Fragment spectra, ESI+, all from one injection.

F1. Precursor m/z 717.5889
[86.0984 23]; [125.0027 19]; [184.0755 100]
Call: Lipid SM 35:1;O2 (C40H81N2O6P, [M+H]+), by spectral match. RT 321 s.

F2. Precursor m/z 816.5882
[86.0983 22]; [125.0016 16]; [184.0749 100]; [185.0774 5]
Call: Level 3: PC O-40:8 | C48H82NO7P | [M+H]+. RT 338 s.

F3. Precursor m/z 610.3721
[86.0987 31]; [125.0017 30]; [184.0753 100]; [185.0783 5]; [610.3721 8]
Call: Lipid PC 21:1;O2 (C29H56NO10P, [M+H]+), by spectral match. RT 181 s.

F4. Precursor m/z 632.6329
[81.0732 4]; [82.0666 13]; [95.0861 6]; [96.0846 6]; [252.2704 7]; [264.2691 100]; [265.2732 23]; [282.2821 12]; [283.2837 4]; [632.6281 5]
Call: Lipid: Cer 18:1;O2/24:0 (C42H83NO3, [M+H-H2O]+). RT 462 s.
Fragment ions: 632.6281 precursor; 264.2691 C18H34N+; 95.0861 C7H11+

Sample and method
Sample origin: Mus musculus
MS platform: maXis
Preparation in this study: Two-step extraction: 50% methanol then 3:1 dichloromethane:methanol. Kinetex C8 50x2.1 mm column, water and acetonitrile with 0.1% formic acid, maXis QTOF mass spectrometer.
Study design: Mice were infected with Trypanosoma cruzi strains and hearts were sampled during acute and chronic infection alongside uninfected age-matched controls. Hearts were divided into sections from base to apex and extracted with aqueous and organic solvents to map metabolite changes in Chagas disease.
Material: heart tissue
Health: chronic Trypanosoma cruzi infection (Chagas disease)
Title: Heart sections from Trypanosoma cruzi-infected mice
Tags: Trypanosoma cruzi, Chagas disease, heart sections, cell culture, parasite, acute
